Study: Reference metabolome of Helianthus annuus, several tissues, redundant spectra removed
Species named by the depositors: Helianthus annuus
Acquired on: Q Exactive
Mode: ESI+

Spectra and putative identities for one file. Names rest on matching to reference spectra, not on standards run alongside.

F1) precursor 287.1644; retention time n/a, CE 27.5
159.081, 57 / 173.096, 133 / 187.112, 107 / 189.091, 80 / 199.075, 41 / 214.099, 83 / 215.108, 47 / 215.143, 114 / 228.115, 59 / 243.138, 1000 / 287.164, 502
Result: Ion formula C18H23O3+; adduct and structure open. Confidence 1.00.
Annotated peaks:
287.164: C18H23O3+ precursor
243.138: C16H19O2+
215.143: C15H19O+
215.108: C14H15O2+
199.075: C13H11O2+
189.091: C12H13O2+
187.112: C13H15O+
173.096: C12H13O+
159.081: C11H11O+

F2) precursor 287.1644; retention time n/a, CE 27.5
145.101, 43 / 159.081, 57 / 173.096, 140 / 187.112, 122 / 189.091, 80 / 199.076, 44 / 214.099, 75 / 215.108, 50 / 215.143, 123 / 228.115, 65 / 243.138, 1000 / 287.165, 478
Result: Ion formula C18H23O3+; adduct and structure open. Confidence 1.00.
Annotated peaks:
287.165: C18H23O3+ precursor
243.138: C16H19O2+
215.143: C15H19O+
215.108: C14H15O2+
199.076: C13H11O2+
189.091: C12H13O2+
187.112: C13H15O+
173.096: C12H13O+
159.081: C11H11O+
145.101: C11H13+

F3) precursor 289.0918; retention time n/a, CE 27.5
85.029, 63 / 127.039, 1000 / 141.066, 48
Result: Ion formula C12H17O8+; adduct and structure open. Confidence 1.00.
Annotated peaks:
127.039: C6H7O3+
85.029: C4H5O2+

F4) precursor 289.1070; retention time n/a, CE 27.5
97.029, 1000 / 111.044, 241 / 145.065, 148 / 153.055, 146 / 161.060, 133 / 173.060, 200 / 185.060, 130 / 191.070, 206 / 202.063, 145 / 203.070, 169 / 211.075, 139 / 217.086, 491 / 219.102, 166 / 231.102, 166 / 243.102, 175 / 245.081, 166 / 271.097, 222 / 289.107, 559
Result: Ion formula C16H17O5+; adduct and structure open. Confidence 0.96.
Annotated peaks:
289.107: C16H17O5+ precursor
271.097: C16H15O4+
245.081: C14H13O4+
243.102: C15H15O3+
231.102: C14H15O3+
219.102: C13H15O3+
217.086: C13H13O3+
211.075: C14H11O2+
203.070: C12H11O3+
202.063: C12H10O3+•
191.070: C11H11O3+
185.060: C12H9O2+
173.060: C11H9O2+
161.060: C10H9O2+
153.055: C8H9O3+
145.065: C10H9O+
111.044: C6H7O2+
97.029: C5H5O2+

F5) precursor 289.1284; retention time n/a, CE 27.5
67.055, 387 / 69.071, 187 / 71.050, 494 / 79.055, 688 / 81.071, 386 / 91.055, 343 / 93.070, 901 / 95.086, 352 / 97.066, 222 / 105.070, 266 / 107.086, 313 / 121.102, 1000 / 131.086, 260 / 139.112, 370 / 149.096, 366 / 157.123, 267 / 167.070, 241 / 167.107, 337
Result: Ion C13H21O7+, likely [M+H]+ of C13H20O7; structure open. Confidence 0.95.
Annotated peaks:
167.107: C10H15O2+
167.070: C9H11O3+
157.123: C9H17O2+
149.096: C10H13O+
139.112: C9H15O+
131.086: C10H11+
121.102: C9H13+
107.086: C8H11+
105.070: C8H9+
97.066: C6H9O+
95.086: C7H11+
93.070: C7H9+
91.055: C7H7+
81.071: C6H9+
79.055: C6H7+
71.050: C4H7O+
69.071: C5H9+
67.055: C5H7+

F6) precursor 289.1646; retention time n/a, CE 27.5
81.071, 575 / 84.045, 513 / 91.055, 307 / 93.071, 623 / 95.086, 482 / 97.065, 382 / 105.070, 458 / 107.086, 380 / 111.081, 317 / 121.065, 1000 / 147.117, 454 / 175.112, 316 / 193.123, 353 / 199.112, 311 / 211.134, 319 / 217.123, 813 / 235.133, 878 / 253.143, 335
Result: Ion C14H25O6+, likely [M+H]+ of C14H24O6; structure open. Confidence 0.95.
Annotated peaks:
235.133: C14H19O3+
217.123: C14H17O2+
211.134: C12H19O3+
199.112: C14H15O+
193.123: C12H17O2+
175.112: C12H15O+
147.117: C11H15+
121.065: C8H9O+
111.081: C7H11O+
107.086: C8H11+
105.070: C8H9+
97.065: C6H9O+
95.086: C7H11+
93.071: C7H9+
91.055: C7H7+
81.071: C6H9+
Chance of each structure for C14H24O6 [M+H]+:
3,10-dihydroxy-4,9-dimethyldodec-6-enedioic acid, CC(CC=CCC(C)C(O)CC(=O)O)C(O)CC(=O)O: 30%
other: 70%

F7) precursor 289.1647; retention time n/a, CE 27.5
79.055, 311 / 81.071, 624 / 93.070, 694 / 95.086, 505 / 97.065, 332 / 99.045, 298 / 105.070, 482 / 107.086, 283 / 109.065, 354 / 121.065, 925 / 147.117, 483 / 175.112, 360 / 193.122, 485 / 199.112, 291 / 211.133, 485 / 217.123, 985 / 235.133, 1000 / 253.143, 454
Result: Ion C14H25O6+, likely [M+H]+ of C14H24O6; structure open. Confidence 0.97.
Annotated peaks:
253.143: C14H21O4+
235.133: C14H19O3+
217.123: C14H17O2+
211.133: C12H19O3+
199.112: C14H15O+
193.122: C12H17O2+
175.112: C12H15O+
147.117: C11H15+
121.065: C8H9O+
109.065: C7H9O+
107.086: C8H11+
105.070: C8H9+
99.045: C5H7O2+
97.065: C6H9O+
95.086: C7H11+
93.070: C7H9+
81.071: C6H9+
79.055: C6H7+
Chance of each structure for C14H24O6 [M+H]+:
3,10-dihydroxy-4,9-dimethyldodec-6-enedioic acid, CC(CC=CCC(C)C(O)CC(=O)O)C(O)CC(=O)O: 30%
other: 70%

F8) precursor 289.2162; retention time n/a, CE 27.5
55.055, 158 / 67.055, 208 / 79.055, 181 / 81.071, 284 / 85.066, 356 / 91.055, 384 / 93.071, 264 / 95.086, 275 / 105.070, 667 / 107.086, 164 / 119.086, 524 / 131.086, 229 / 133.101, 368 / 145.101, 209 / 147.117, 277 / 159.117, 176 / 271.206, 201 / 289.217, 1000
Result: Ion formula C19H29O2+; adduct and structure open. Confidence 1.00.
Annotated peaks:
289.217: C19H29O2+ precursor
271.206: C19H27O+
159.117: C12H15+
147.117: C11H15+
145.101: C11H13+
133.101: C10H13+
131.086: C10H11+
119.086: C9H11+
107.086: C8H11+
105.070: C8H9+
95.086: C7H11+
93.071: C7H9+
91.055: C7H7+
85.066: C5H9O+
81.071: C6H9+
79.055: C6H7+
67.055: C5H7+
55.055: C4H7+

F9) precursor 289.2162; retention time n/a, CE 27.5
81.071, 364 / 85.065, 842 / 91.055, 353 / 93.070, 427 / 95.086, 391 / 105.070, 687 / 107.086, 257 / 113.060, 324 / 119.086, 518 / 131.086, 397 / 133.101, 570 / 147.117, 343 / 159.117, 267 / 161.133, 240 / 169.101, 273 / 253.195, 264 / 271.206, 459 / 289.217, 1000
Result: Ion formula C19H29O2+; adduct and structure open. Confidence 1.00.
Annotated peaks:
289.217: C19H29O2+ precursor
271.206: C19H27O+
253.195: C19H25+
161.133: C12H17+
159.117: C12H15+
147.117: C11H15+
133.101: C10H13+
131.086: C10H11+
119.086: C9H11+
113.060: C6H9O2+
107.086: C8H11+
105.070: C8H9+
95.086: C7H11+
93.070: C7H9+
91.055: C7H7+
85.065: C5H9O+
81.071: C6H9+

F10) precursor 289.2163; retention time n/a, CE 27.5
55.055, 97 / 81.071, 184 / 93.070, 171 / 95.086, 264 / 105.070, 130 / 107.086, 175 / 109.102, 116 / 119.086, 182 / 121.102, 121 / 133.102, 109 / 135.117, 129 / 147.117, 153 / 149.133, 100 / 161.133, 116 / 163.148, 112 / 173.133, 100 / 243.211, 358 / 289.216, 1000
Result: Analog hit: FA 18:3 | [M+H-H2O]+ | delta +27.9949 | +CO. That gives C19H29O2+. The scaffold is a hypothesis.
Annotated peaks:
289.216: C19H29O2+ precursor
243.211: C18H27+
173.133: C13H17+
163.148: C12H19+
161.133: C12H17+
149.133: C11H17+
147.117: C11H15+
135.117: C10H15+
133.102: C10H13+
121.102: C9H13+
119.086: C9H11+
109.102: C8H13+
107.086: C8H11+
105.070: C8H9+
95.086: C7H11+
93.070: C7H9+
81.071: C6H9+
55.055: C4H7+

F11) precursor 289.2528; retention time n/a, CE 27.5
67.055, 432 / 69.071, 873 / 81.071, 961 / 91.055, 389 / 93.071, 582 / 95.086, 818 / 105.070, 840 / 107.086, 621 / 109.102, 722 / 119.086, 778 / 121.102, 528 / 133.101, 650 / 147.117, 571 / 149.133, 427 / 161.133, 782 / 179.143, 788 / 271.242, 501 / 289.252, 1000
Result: Ion formula C20H33O+; adduct and structure open. Confidence 1.00.
Annotated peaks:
289.252: C20H33O+ precursor
271.242: C20H31+
179.143: C12H19O+
161.133: C12H17+
149.133: C11H17+
147.117: C11H15+
133.101: C10H13+
121.102: C9H13+
119.086: C9H11+
109.102: C8H13+
107.086: C8H11+
105.070: C8H9+
95.086: C7H11+
93.071: C7H9+
91.055: C7H7+
81.071: C6H9+
69.071: C5H9+
67.055: C5H7+

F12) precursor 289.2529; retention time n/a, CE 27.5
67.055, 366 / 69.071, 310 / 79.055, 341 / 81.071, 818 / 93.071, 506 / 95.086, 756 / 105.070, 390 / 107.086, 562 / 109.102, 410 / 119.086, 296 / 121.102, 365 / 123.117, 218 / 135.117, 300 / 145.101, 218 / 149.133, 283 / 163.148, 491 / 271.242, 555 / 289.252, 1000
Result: Ion formula C20H33O+; adduct and structure open. Confidence 1.00.
Annotated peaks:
289.252: C20H33O+ precursor
271.242: C20H31+
163.148: C12H19+
149.133: C11H17+
145.101: C11H13+
135.117: C10H15+
123.117: C9H15+
121.102: C9H13+
119.086: C9H11+
109.102: C8H13+
107.086: C8H11+
105.070: C8H9+
95.086: C7H11+
93.071: C7H9+
81.071: C6H9+
79.055: C6H7+
69.071: C5H9+
67.055: C5H7+

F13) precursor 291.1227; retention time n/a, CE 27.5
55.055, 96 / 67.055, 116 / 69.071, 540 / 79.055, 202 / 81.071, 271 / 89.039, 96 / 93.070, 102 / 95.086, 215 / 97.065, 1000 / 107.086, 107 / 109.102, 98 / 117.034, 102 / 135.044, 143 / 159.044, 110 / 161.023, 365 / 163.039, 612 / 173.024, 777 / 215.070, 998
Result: Ion formula C16H19O5+; adduct and structure open. Confidence 0.97.
Annotated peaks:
215.070: C13H11O3+
163.039: C9H7O3+
161.023: C9H5O3+
159.044: C10H7O2+
135.044: C8H7O2+
117.034: C8H5O+
109.102: C8H13+
107.086: C8H11+
97.065: C6H9O+
95.086: C7H11+
93.070: C7H9+
89.039: C7H5+
81.071: C6H9+
79.055: C6H7+
69.071: C5H9+
67.055: C5H7+
55.055: C4H7+

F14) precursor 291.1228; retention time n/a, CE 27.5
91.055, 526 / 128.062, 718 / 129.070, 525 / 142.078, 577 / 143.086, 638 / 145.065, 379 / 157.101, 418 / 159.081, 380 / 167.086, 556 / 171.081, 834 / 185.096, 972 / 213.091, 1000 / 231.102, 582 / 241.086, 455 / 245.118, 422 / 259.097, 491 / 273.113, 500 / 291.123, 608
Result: Ion C16H19O5+, likely [M+H]+ of C16H18O5; structure open. Confidence 0.75.
Annotated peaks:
291.123: C16H19O5+ precursor
273.113: C16H17O4+
259.097: C15H15O4+
245.118: C15H17O3+
241.086: C15H13O3+
231.102: C14H15O3+
213.091: C14H13O2+
185.096: C13H13O+
171.081: C12H11O+
167.086: C13H11+
159.081: C11H11O+
157.101: C12H13+
145.065: C10H9O+
143.086: C11H11+
142.078: C11H10+•
129.070: C10H9+
128.062: C10H8+•
91.055: C7H7+
Chance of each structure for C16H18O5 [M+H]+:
C=C1C(=O)OC2C=C(C=O)CCC=C(C(=O)OC)CCC12: 5%
C=C1C(=O)OC2CC(C)=CCC(OC)C3=CC(OC3=O)C12: 4%
COC12CC3CCC=C4C(=O)OC(C1=C(C)C(=O)O2)C43C: 4%
other: 87%

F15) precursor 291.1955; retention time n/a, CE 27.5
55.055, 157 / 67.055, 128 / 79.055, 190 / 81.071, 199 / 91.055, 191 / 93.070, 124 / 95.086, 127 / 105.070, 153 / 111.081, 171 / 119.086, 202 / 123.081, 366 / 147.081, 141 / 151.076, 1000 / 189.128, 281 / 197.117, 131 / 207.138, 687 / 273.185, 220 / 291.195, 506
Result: Ion formula C18H27O3+; adduct and structure open. Confidence 0.99.
Annotated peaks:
291.195: C18H27O3+ precursor
273.185: C18H25O2+
207.138: C13H19O2+
197.117: C11H17O3+
189.128: C13H17O+
151.076: C9H11O2+
147.081: C10H11O+
123.081: C8H11O+
119.086: C9H11+
111.081: C7H11O+
105.070: C8H9+
95.086: C7H11+
93.070: C7H9+
91.055: C7H7+
81.071: C6H9+
79.055: C6H7+
67.055: C5H7+
55.055: C4H7+

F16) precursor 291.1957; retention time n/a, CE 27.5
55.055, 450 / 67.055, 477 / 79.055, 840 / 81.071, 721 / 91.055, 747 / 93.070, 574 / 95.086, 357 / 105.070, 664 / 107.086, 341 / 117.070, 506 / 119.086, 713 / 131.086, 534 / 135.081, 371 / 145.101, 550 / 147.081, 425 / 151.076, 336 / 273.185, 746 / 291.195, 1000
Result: Ion formula C18H27O3+; adduct and structure open. Confidence 1.00.
Annotated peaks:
291.195: C18H27O3+ precursor
273.185: C18H25O2+
151.076: C9H11O2+
147.081: C10H11O+
145.101: C11H13+
135.081: C9H11O+
131.086: C10H11+
119.086: C9H11+
117.070: C9H9+
107.086: C8H11+
105.070: C8H9+
95.086: C7H11+
93.070: C7H9+
91.055: C7H7+
81.071: C6H9+
79.055: C6H7+
67.055: C5H7+
55.055: C4H7+

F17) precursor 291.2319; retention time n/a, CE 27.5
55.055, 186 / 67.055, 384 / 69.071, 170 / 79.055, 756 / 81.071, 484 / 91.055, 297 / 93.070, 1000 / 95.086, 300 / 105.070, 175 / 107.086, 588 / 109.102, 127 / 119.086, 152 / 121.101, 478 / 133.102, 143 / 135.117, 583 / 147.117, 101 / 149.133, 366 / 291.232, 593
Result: Ion formula C19H31O2+; adduct and structure open. Confidence 1.00.
Annotated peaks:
291.232: C19H31O2+ precursor
149.133: C11H17+
147.117: C11H15+
135.117: C10H15+
133.102: C10H13+
121.101: C9H13+
119.086: C9H11+
109.102: C8H13+
107.086: C8H11+
105.070: C8H9+
95.086: C7H11+
93.070: C7H9+
91.055: C7H7+
81.071: C6H9+
79.055: C6H7+
69.071: C5H9+
67.055: C5H7+
55.055: C4H7+

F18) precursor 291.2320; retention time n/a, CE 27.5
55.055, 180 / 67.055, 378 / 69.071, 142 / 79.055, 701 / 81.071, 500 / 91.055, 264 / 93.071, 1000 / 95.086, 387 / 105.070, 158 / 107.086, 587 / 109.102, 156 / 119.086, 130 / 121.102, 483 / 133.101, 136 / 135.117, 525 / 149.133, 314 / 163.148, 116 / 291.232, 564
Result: Ion formula C19H31O2+; adduct and structure open. Confidence 1.00.
Annotated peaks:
291.232: C19H31O2+ precursor
163.148: C12H19+
149.133: C11H17+
135.117: C10H15+
133.101: C10H13+
121.102: C9H13+
119.086: C9H11+
109.102: C8H13+
107.086: C8H11+
105.070: C8H9+
95.086: C7H11+
93.071: C7H9+
91.055: C7H7+
81.071: C6H9+
79.055: C6H7+
69.071: C5H9+
67.055: C5H7+
55.055: C4H7+

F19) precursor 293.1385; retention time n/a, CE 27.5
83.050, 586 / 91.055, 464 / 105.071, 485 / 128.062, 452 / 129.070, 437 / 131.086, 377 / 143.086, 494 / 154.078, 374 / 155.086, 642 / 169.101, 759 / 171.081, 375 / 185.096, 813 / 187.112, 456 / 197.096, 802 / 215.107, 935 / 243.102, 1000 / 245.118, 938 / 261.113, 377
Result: Ion C16H21O5+, likely [M+H]+ of C16H20O5; structure open. Confidence 0.72.
Annotated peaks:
261.113: C15H17O4+
245.118: C15H17O3+
243.102: C15H15O3+
215.107: C14H15O2+
197.096: C14H13O+
187.112: C13H15O+
185.096: C13H13O+
171.081: C12H11O+
169.101: C13H13+
155.086: C12H11+
154.078: C12H10+•
143.086: C11H11+
131.086: C10H11+
129.070: C10H9+
128.062: C10H8+•
105.071: C8H9+
91.055: C7H7+
83.050: C5H7O+

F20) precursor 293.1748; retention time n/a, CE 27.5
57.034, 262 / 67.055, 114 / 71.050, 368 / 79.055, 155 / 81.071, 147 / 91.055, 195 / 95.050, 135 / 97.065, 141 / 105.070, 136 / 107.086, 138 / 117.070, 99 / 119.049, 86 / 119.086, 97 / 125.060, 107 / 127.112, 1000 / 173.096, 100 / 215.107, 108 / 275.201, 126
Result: Ion formula C17H25O4+; adduct and structure open. Confidence 0.97.
Annotated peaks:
215.107: C14H15O2+
173.096: C12H13O+
127.112: C8H15O+
125.060: C7H9O2+
119.086: C9H11+
119.049: C8H7O+
117.070: C9H9+
107.086: C8H11+
105.070: C8H9+
97.065: C6H9O+
95.050: C6H7O+
91.055: C7H7+
81.071: C6H9+
79.055: C6H7+
71.050: C4H7O+
67.055: C5H7+
57.034: C3H5O+

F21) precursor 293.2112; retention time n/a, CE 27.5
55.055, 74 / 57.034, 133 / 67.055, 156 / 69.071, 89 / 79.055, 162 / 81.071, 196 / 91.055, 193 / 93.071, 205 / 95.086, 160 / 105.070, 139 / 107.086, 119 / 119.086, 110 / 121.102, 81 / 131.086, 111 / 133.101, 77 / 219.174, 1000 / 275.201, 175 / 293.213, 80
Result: Ion formula C18H29O3+; adduct and structure open. Confidence 1.00.
Annotated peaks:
293.213: C18H29O3+ precursor
275.201: C18H27O2+
219.174: C15H23O+
133.101: C10H13+
131.086: C10H11+
121.102: C9H13+
119.086: C9H11+
107.086: C8H11+
105.070: C8H9+
95.086: C7H11+
93.071: C7H9+
91.055: C7H7+
81.071: C6H9+
79.055: C6H7+
69.071: C5H9+
67.055: C5H7+
57.034: C3H5O+
55.055: C4H7+

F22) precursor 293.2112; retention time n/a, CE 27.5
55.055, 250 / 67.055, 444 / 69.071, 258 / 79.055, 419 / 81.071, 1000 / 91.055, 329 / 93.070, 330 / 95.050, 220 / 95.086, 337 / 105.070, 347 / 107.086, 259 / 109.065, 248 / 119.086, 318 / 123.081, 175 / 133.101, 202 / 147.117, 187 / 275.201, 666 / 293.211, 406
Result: Ion formula C18H29O3+; adduct and structure open. Confidence 1.00.
Annotated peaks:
293.211: C18H29O3+ precursor
275.201: C18H27O2+
147.117: C11H15+
133.101: C10H13+
123.081: C8H11O+
119.086: C9H11+
109.065: C7H9O+
107.086: C8H11+
105.070: C8H9+
95.086: C7H11+
95.050: C6H7O+
93.070: C7H9+
91.055: C7H7+
81.071: C6H9+
79.055: C6H7+
69.071: C5H9+
67.055: C5H7+
55.055: C4H7+

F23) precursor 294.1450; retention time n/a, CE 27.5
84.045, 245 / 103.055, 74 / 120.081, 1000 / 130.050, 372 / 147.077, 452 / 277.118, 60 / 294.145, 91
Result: Level 3: C14H19N3O4 | [M+H]+ | Phe-Gln or isomer | NC(=O)CCC(NC(=O)C(N)Cc1ccccc1)C(=O)O.
Annotated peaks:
294.145: C14H20N3O4+ precursor
277.118: C14H17N2O4+
147.077: C5H11N2O3+
130.050: C5H8NO3+
120.081: C8H10N+
84.045: C4H6NO+

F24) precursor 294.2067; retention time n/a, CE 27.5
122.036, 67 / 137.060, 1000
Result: Ion formula C17H28NO3+; adduct and structure open. Confidence 1.00.
Annotated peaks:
137.060: C8H9O2+

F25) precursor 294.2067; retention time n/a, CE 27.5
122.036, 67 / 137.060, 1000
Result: Ion formula C17H28NO3+; adduct and structure open. Likely class: Phenols. Confidence 1.00.
Annotated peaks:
137.060: C8H9O2+

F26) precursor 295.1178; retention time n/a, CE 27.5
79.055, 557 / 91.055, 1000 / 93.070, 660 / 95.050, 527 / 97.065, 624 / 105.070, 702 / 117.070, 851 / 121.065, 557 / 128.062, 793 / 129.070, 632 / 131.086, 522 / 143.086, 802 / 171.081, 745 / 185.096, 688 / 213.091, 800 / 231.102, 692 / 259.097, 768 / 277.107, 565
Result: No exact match. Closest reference: Artemisitene, C=C1C(=O)OC2OC3(C)CCC4C(C)CCC1C24OO3 ([M+H]+ 281.1384), shifted by +13.9793 (+O -H2). That gives C15H18O6 ([M+H]+). Likely change: CH2 oxidized to a carbonyl. The scaffold is a hypothesis.
Annotated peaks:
277.107: C15H17O5+
259.097: C15H15O4+
231.102: C14H15O3+
213.091: C14H13O2+
185.096: C13H13O+
171.081: C12H11O+
143.086: C11H11+
131.086: C10H11+
129.070: C10H9+
128.062: C10H8+•
121.065: C8H9O+
117.070: C9H9+
105.070: C8H9+
95.050: C6H7O+
93.070: C7H9+
91.055: C7H7+
79.055: C6H7+

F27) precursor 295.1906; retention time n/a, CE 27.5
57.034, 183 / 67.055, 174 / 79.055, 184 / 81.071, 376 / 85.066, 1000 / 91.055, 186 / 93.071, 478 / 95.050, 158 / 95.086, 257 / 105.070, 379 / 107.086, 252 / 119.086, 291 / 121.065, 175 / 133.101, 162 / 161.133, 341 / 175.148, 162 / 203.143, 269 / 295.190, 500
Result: Ion formula C17H27O4+; adduct and structure open. Confidence 1.00.
Annotated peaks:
295.190: C17H27O4+ precursor
203.143: C14H19O+
175.148: C13H19+
161.133: C12H17+
133.101: C10H13+
121.065: C8H9O+
119.086: C9H11+
107.086: C8H11+
105.070: C8H9+
95.086: C7H11+
95.050: C6H7O+
93.071: C7H9+
91.055: C7H7+
85.066: C5H9O+
81.071: C6H9+
79.055: C6H7+
67.055: C5H7+
57.034: C3H5O+

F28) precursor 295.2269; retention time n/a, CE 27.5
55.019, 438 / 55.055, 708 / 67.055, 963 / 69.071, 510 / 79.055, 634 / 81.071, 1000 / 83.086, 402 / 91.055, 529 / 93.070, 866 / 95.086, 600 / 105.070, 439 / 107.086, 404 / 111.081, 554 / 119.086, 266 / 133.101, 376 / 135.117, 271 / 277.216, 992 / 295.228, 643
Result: Ion formula C18H31O3+; adduct and structure open. Confidence 1.00.
Annotated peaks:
295.228: C18H31O3+ precursor
277.216: C18H29O2+
135.117: C10H15+
133.101: C10H13+
119.086: C9H11+
111.081: C7H11O+
107.086: C8H11+
105.070: C8H9+
95.086: C7H11+
93.070: C7H9+
91.055: C7H7+
83.086: C6H11+
81.071: C6H9+
79.055: C6H7+
69.071: C5H9+
67.055: C5H7+
55.055: C4H7+
55.019: C3H3O+

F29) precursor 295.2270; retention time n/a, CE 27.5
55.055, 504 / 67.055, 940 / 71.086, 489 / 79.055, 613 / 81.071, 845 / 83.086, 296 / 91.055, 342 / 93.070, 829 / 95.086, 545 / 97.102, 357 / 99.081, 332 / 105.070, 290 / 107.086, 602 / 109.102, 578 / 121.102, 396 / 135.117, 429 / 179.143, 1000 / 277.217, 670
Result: Ion C18H31O3+, likely [M+H]+ of C18H30O3; structure open. Confidence 0.74.
Annotated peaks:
277.217: C18H29O2+
179.143: C12H19O+
135.117: C10H15+
121.102: C9H13+
109.102: C8H13+
107.086: C8H11+
105.070: C8H9+
99.081: C6H11O+
97.102: C7H13+
95.086: C7H11+
93.070: C7H9+
91.055: C7H7+
83.086: C6H11+
81.071: C6H9+
79.055: C6H7+
71.086: C5H11+
67.055: C5H7+
55.055: C4H7+
